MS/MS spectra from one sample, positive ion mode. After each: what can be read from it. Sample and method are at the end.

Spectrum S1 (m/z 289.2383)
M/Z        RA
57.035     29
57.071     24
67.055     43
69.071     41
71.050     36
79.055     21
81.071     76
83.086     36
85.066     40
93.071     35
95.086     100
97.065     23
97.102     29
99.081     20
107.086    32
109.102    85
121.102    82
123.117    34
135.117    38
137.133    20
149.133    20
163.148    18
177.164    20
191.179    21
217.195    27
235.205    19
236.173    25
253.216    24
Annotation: Ion C16H33O4+, likely [M+H]+ of C16H32O4; structure open. Estimated probability 0.92. Eluted at 49.4 min.

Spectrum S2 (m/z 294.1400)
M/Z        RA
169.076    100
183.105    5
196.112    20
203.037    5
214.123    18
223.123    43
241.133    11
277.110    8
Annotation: Not annotated. Eluted at 49.2 min.

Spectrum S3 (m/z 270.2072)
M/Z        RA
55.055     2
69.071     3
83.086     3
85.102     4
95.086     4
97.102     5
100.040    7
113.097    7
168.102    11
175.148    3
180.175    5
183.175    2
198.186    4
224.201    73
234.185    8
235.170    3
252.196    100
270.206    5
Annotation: Fragments: 252.196 C15H26NO2+, 234.185 C15H24NO+, 224.201 C14H26NO+, 168.102 C9H14NO2+, 113.097 C7H13O+, 100.040 C4H6NO2+. Ion C15H28NO3+, likely [M+H]+ of C15H27NO3; structure open. Estimated probability 0.83. Eluted at 49.4 min.

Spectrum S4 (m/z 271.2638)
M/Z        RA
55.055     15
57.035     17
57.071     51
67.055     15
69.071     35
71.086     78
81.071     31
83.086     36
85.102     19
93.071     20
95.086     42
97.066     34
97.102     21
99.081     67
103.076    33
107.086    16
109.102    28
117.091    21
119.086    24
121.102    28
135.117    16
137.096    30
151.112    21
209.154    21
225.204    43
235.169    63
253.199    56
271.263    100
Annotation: Peaks explained: 99.081 C6H11O+, 71.086 C5H11+. Ion C17H35O2+, likely [M+H]+ of C17H34O2; structure open. Estimated probability 0.96. Eluted at 49.3 min.

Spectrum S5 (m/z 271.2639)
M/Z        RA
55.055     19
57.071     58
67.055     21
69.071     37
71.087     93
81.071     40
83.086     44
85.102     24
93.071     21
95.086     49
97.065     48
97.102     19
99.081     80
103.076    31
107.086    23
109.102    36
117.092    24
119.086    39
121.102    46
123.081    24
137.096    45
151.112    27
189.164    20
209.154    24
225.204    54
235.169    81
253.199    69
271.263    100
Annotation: Main product ions: 121.102 C9H13+, 99.081 C6H11O+, 97.065 C6H9O+, 95.086 C7H11+, 71.087 C5H11+, 57.071 C4H9+. Ion C17H35O2+, likely [M+H]+ of C17H34O2; structure open. Estimated probability 0.96. Eluted at 49.4 min.

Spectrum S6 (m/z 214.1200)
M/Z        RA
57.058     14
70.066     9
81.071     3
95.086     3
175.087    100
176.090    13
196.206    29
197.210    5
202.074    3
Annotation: Unknown. Eluted at 49.3 min.

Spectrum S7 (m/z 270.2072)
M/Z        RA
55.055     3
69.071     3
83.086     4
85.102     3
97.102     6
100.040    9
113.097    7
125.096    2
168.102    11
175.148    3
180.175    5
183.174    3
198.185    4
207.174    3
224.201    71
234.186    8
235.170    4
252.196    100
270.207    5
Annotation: Peaks explained: 252.196 C15H26NO2+, 224.201 C14H26NO+. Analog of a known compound (CCCCCCCCCCCNC(C(=O)O)C(C)O); mass difference -4.0313, -H4. So [M+H]+ of C15H27NO3. The formula is firmer than the structure. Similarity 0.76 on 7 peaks. Eluted at 49.5 min.

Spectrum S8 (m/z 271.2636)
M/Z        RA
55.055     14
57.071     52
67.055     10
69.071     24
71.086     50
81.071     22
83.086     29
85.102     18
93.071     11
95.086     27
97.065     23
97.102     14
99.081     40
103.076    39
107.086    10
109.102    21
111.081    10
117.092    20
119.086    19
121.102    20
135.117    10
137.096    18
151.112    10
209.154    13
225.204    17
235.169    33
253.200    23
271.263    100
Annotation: Main product ions: 71.086 C5H11+, 57.071 C4H9+. Ion C17H35O2+, likely [M+H]+ of C17H34O2; structure open. Class: Fatty Acyls. Estimated probability 0.93. Eluted at 49.3 min.
Ranked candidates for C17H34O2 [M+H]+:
- Methyl hexadecanoate, CCCCCCCCCCCCCCCC(=O)OC 0.36
- something else 0.64

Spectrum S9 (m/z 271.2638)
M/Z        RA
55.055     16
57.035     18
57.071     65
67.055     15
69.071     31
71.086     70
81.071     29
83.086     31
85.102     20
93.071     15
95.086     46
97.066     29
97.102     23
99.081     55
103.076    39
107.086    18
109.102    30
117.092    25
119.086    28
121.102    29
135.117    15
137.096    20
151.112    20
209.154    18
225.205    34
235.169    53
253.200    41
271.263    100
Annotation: Assigned ions: 103.076 C5H11O2+, 99.081 C6H11O+, 95.086 C7H11+, 71.086 C5H11+, 69.071 C5H9+, 57.071 C4H9+. Ion C17H35O2+, likely [M+H]+ of C17H34O2; structure open. Estimated probability 0.96. Eluted at 49.3 min.

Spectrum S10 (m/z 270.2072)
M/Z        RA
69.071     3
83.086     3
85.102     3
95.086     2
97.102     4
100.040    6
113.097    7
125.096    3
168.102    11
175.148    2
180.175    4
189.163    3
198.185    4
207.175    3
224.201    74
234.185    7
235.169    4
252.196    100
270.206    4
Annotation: Fragment formulas: 252.196 C15H26NO2+, 224.201 C14H26NO+, 168.102 C9H14NO2+. Ion C15H28NO3+, likely [M+H]+ of C15H27NO3; structure open. Estimated probability 0.83. Eluted at 49.4 min.

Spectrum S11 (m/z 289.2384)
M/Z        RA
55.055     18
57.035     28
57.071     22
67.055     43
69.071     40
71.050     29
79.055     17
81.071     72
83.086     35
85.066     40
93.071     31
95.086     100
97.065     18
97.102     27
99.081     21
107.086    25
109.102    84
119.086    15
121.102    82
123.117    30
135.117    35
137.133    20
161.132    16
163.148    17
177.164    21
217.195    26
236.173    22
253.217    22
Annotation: Assigned ions: 109.102 C8H13+, 95.086 C7H11+. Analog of FA 18:1;O2; mass difference -26.0157, -C2H2. That gives C16H32O4 ([M+H]+). Probably C2H2 fewer; the site is not known. The scaffold is a hypothesis. Eluted at 49.4 min.

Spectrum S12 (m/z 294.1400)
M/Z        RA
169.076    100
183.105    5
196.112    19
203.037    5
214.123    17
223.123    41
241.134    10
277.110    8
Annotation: Not annotated. Eluted at 49.4 min.

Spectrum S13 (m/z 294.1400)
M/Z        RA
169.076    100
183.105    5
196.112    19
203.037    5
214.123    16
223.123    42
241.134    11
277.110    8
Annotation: Unknown. Eluted at 49.4 min.

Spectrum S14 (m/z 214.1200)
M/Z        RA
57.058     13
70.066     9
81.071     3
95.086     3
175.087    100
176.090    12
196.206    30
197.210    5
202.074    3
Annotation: Unassigned. Eluted at 49.4 min.

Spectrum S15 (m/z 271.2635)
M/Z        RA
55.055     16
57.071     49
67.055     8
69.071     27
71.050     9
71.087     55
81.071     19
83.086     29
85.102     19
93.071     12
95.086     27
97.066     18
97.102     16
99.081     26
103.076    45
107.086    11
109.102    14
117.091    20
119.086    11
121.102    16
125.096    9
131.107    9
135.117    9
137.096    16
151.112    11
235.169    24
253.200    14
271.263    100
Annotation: Assigned ions: 71.087 C5H11+, 57.071 C4H9+. Ion C17H35O2+, likely [M+H]+ of C17H34O2; structure open. Class: Fatty Acyls. Estimated probability 0.95. Eluted at 49.2 min.
Ranked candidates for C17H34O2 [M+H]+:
- Methyl hexadecanoate, CCCCCCCCCCCCCCCC(=O)OC 0.37
- something else 0.63

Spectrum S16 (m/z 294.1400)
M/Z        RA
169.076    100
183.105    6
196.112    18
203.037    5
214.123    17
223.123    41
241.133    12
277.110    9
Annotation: Unassigned. Eluted at 49.4 min.

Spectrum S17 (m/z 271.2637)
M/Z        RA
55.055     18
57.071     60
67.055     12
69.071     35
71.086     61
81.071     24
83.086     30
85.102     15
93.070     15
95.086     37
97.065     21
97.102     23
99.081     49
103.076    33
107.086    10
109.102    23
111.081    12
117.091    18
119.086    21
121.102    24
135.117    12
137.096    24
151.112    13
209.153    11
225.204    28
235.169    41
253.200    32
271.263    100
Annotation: Fragments: 103.076 C5H11O2+, 99.081 C6H11O+, 95.086 C7H11+, 71.086 C5H11+, 69.071 C5H9+, 57.071 C4H9+. Ion C17H35O2+, likely [M+H]+ of C17H34O2; structure open. Estimated probability 0.96. Eluted at 49.3 min.

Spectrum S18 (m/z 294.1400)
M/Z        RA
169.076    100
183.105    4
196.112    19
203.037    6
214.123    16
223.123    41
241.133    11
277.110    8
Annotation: Not annotated. Eluted at 49.4 min.

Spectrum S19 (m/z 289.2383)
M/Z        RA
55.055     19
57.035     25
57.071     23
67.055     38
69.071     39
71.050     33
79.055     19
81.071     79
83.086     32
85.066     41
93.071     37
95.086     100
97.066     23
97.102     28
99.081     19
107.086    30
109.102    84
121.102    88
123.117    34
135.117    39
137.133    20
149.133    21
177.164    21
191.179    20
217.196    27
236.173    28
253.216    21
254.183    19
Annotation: Ion C16H33O4+, likely [M+H]+ of C16H32O4; structure open. Estimated probability 0.92. Eluted at 49.5 min.

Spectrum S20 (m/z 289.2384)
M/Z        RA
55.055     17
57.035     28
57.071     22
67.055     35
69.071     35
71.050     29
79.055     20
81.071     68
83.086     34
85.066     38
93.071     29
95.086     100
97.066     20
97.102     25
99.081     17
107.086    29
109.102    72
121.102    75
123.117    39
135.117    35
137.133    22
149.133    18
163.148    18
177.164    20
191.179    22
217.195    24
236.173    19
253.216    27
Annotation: Fragment formulas: 123.117 C9H15+, 121.102 C9H13+, 109.102 C8H13+, 95.086 C7H11+, 85.066 C5H9O+, 81.071 C6H9+. Ion C16H33O4+, likely [M+H]+ of C16H32O4; structure open. Estimated probability 0.92. Eluted at 49.4 min.

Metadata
Organism: Streptomyces coelicolor
Acquired on: Diones UltiMate 3000
Preparation in this study: Crude extracts of Streptomyces coelicolor analysed by UPLC-MS/MS on a Dionex UltiMate 3000 system.
Data set: Streptomyces data August 2019
Keywords: Streptomyces
MassIVE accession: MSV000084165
